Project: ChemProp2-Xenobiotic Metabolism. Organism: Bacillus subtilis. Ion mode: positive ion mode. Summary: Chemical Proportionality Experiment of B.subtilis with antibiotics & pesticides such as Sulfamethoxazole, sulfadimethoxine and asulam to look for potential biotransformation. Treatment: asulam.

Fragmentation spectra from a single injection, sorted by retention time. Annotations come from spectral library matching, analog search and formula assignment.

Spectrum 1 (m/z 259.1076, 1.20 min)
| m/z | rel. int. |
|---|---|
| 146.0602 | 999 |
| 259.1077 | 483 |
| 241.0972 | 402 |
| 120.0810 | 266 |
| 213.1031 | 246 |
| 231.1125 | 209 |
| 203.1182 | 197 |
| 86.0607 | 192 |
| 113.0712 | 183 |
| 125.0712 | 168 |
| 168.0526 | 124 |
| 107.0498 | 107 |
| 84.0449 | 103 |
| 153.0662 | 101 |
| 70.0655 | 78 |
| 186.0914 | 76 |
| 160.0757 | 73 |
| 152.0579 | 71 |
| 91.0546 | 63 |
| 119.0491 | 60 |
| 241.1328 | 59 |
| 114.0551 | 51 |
Ion formula C14H15N2O3+; adduct and structure open. Estimated probability 1.00.
Assigned peaks: 70.0655 = C4H8N+; 84.0449 = C4H6NO+; 86.0607 = C4H8NO+; 91.0546 = C7H7+; 107.0498 = C7H7O+; 113.0712 = C5H9N2O+; 114.0551 = C5H8NO2+; 119.0491 = C8H7O+; 120.0810 = C8H10N+; 125.0712 = C6H9N2O+; 146.0602 = C9H8NO+; 153.0662 = C7H9N2O2+; 160.0757 = C10H10NO+ (C4H5NO2 lost); 168.0526 = C7H8N2O3+•; 186.0914 = C12H12NO+ (C2H3NO2 lost); 203.1182 = C12H15N2O+ (C2O2 lost); 213.1031 = C13H13N2O+ (CH2O2 lost); 231.1125 = C13H15N2O2+ (CO lost); 241.0972 = C14H13N2O2+ (H2O lost); 259.1077 = precursor

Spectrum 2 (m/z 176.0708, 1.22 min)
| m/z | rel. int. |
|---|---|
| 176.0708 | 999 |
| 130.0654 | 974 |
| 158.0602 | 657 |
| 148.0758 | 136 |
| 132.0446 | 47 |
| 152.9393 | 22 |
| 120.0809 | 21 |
C10H10NO2+; most likely C10H9NO2 as [M+H]+. No structure assigned. Estimated probability 0.95.
Assigned peaks: 130.0654 = C9H8N+ (CH2O2 lost); 132.0446 = C8H6NO+ (C2H4O lost); 148.0758 = C9H10NO+ (CO lost); 158.0602 = C10H8NO+ (H2O lost); 176.0708 = precursor

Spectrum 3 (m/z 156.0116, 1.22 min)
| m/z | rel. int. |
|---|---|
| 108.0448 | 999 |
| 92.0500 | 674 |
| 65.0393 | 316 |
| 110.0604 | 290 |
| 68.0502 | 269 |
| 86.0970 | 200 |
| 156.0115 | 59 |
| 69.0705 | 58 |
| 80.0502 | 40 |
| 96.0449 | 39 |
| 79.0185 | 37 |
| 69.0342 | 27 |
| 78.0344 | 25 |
Ion formula C6H6NO2S+; adduct and structure open. Likely class: Benzene and substituted derivatives. Possibly formed in the source. Estimated probability 1.00.
Assigned peaks: 65.0393 = C5H5+ (CHNO2S lost); 68.0502 = C4H6N+ (C2O2S lost); 92.0500 = C6H6N+ (O2S lost); 108.0448 = C6H6NO+ (OS lost); 156.0115 = precursor

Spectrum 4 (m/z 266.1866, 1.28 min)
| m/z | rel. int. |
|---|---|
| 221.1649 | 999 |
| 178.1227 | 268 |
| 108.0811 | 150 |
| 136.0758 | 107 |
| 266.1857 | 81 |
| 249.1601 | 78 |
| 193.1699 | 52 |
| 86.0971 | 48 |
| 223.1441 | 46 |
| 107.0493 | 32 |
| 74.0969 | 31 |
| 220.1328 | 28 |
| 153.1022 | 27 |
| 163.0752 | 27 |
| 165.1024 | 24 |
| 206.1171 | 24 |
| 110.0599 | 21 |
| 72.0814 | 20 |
Tentative composition C14H24N3O2+. Estimated probability 0.82.
Assigned peaks: 86.0971 = C5H12N+; 108.0811 = C7H10N+; 136.0758 = C8H10NO+; 178.1227 = C11H16NO+ (C3H8N2O lost); 193.1699 = C12H21N2+ (C2H3NO2 lost); 221.1649 = C13H21N2O+ (CH3NO lost); 223.1441 = C12H19N2O2+ (C2H5N lost); 249.1601 = C14H21N2O2+ (NH3 lost); 266.1857 = precursor

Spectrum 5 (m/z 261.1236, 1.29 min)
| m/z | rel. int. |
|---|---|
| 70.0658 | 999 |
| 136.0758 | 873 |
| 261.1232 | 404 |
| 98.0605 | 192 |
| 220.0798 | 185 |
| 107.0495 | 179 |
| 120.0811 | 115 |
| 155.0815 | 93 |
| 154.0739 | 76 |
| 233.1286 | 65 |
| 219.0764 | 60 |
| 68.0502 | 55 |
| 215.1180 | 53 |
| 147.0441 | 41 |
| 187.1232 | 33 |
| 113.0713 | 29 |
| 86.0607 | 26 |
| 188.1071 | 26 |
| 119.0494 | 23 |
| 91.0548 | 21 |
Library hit: cyclo(tyrosyl-prolyl); C14H16N2O3; [M+H]+; O=C1C(Cc2ccc(O)cc2)N=C(O)C2CCCN12. Compound class: Carboxylic acids and derivatives.
Assigned peaks: 70.0658 = C4H8N+ pyrrolinium (proline/pyrrolidine immonium); 98.0605 = C5H8NO+; 107.0495 = C7H7O+ hydroxybenzyl; 113.0713 = C5H9N2O+; 119.0494 = C8H7O+; 136.0758 = C8H10NO+ tyrosine immonium; 147.0441 = C9H7O2+; 155.0815 = C7H11N2O2+ (*C1N=C(O)C2CCCN2C1=O); 188.1071 = C12H14NO+ (C2H3NO2 lost); 233.1286 = C13H17N2O2+ (CO lost); 261.1232 = precursor

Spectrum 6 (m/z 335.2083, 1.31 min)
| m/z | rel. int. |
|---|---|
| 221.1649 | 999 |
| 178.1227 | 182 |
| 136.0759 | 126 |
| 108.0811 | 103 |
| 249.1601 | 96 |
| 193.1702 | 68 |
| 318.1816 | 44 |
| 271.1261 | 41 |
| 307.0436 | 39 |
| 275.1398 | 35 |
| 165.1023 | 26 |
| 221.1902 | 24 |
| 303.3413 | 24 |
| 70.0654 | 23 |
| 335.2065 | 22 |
Tentative composition C17H27N4O3+. Estimated probability 0.76.
Assigned peaks: 108.0811 = C7H10N+; 136.0759 = C8H10NO+; 178.1227 = C11H16NO+; 193.1702 = C12H21N2+; 221.1649 = C13H21N2O+; 249.1601 = C14H21N2O2+ (C3H6N2O lost); 318.1816 = C17H24N3O3+ (NH3 lost); 335.2065 = precursor

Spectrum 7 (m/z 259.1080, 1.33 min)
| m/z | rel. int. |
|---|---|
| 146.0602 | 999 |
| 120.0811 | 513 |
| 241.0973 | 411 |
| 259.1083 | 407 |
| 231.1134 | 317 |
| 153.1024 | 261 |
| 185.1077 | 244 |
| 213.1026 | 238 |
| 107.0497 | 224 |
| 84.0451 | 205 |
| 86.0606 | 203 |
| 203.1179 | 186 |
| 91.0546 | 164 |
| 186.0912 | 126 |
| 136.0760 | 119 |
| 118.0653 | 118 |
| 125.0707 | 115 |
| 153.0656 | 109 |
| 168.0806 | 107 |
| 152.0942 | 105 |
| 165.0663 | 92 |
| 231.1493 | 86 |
Ion formula C14H15N2O3+; adduct and structure open. Likely class: Carboxylic acids and derivatives. Estimated probability 1.00.
Assigned peaks: 84.0451 = C4H6NO+; 86.0606 = C4H8NO+; 91.0546 = C7H7+; 107.0497 = C7H7O+; 118.0653 = C8H8N+; 120.0811 = C8H10N+; 125.0707 = C6H9N2O+; 136.0760 = C8H10NO+; 146.0602 = C9H8NO+; 152.0942 = C8H12N2O+•; 153.0656 = C7H9N2O2+; 165.0663 = C8H9N2O2+ (C6H6O lost); 168.0806 = C12H10N+ (C2H5NO3 lost); 185.1077 = C12H13N2+ (C2H2O3 lost); 186.0912 = C12H12NO+ (C2H3NO2 lost); 203.1179 = C12H15N2O+ (C2O2 lost); 213.1026 = C13H13N2O+ (CH2O2 lost); 231.1134 = C13H15N2O2+ (CO lost); 241.0973 = C14H13N2O2+ (H2O lost); 259.1083 = precursor

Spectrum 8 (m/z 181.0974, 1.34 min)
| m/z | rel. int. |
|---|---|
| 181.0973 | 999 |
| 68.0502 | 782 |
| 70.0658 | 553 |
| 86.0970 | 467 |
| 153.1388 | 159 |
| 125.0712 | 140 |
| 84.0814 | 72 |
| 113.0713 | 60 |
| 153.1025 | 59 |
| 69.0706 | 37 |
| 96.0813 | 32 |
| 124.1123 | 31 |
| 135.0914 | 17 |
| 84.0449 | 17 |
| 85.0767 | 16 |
Ion formula C9H13N2O2+; adduct and structure open. Estimated probability 0.97.
Assigned peaks: 68.0502 = C4H6N+; 69.0706 = C5H9+; 70.0658 = C4H8N+; 84.0814 = C5H10N+ (C4H3NO2 lost); 96.0813 = C6H10N+ (C3H3NO2 lost); 113.0713 = C5H9N2O+ (C4H4O lost); 125.0712 = C6H9N2O+ (C3H4O lost); 153.1025 = C8H13N2O+ (CO lost); 181.0973 = precursor

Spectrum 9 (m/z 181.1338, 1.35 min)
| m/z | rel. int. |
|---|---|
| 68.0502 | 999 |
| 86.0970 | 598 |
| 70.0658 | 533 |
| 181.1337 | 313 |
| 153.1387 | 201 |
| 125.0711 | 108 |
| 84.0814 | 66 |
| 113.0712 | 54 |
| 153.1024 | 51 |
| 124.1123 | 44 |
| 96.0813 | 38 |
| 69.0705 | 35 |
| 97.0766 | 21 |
Ion formula C10H17N2O+; adduct and structure open. Estimated probability 0.97.
Assigned peaks: 68.0502 = C4H6N+; 70.0658 = C4H8N+; 84.0814 = C5H10N+ (C5H7NO lost); 86.0970 = C5H12N+ (C5H5NO lost); 113.0712 = C5H9N2O+ (C5H8 lost); 124.1123 = C8H14N+ (C2H3NO lost); 125.0711 = C6H9N2O+ (C4H8 lost); 153.1024 = C8H13N2O+ (C2H4 lost); 153.1387 = C9H17N2+ (CO lost); 181.1337 = precursor

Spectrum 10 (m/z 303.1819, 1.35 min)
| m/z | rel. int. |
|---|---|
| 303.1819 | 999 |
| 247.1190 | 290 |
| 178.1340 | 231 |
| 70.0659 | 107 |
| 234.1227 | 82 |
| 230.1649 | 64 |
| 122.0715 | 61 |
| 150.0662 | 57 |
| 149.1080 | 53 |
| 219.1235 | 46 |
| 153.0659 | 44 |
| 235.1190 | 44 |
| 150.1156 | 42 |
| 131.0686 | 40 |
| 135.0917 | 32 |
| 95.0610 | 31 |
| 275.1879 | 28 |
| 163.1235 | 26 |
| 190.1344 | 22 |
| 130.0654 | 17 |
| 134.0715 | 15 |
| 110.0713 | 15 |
C16H23N4O2+; most likely C16H22N4O2 as [M+H]+. No structure assigned. Likely class: Carboxylic acids and derivatives. Estimated probability 0.99.
Candidates for C16H22N4O2 [M+H]+, with the chance of each: 0.07 C=CC(C)(C)c1[nH]cnc1CC1NC(=O)C2CCCN2C1=O (in silico); 0.07 CC(C)=CCc1ncc(CC2N=C(O)C3CCCN3C2=O)[nH]1 (in silico); 0.06 Viridamine, CC(C)=CCc1ncc(C=C2N=C(O)C(C(C)C)N=C2O)[nH]1; 0.80 something else
Assigned peaks: 70.0659 = C4H8N+; 95.0610 = C5H7N2+; 110.0713 = C5H8N3+; 122.0715 = C6H8N3+; 130.0654 = C9H8N+; 134.0715 = C7H8N3+; 135.0917 = C8H11N2+; 149.1080 = C9H13N2+; 150.0662 = C7H8N3O+; 150.1156 = C9H14N2+•; 153.0659 = C7H9N2O2+; 163.1235 = C10H15N2+; 178.1340 = C10H16N3+; 190.1344 = C11H16N3+; 230.1649 = C14H20N3+ (C2H3NO2 lost); 235.1190 = C11H15N4O2+ (C5H8 lost); 247.1190 = C12H15N4O2+ (C4H8 lost); 275.1879 = C15H23N4O+ (CO lost); 303.1819 = precursor

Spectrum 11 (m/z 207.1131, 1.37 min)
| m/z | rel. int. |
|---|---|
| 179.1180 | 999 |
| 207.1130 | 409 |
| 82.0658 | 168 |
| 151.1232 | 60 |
Ion formula C11H15N2O2+; adduct and structure open. Estimated probability 0.99.
Candidates for C11H16N2O3 [M+H-H2O]+, with the chance of each: 0.13 O=C(O)C1CCCN1C(=O)C1=NCCCC1 (in silico); 0.87 something else
Assigned peaks: 82.0658 = C5H8N+; 151.1232 = C9H15N2+ (C2O2 lost); 179.1180 = C10H15N2O+ (CO lost); 207.1130 = precursor

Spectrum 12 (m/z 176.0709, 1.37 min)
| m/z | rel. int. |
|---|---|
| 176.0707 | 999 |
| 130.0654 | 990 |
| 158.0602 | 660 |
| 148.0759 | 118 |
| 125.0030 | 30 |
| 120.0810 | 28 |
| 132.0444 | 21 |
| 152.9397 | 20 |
C10H10NO2+; most likely C10H9NO2 as [M+H]+. No structure assigned. Estimated probability 0.95.
Assigned peaks: 130.0654 = C9H8N+ (CH2O2 lost); 148.0759 = C9H10NO+ (CO lost); 158.0602 = C10H8NO+ (H2O lost); 176.0707 = precursor
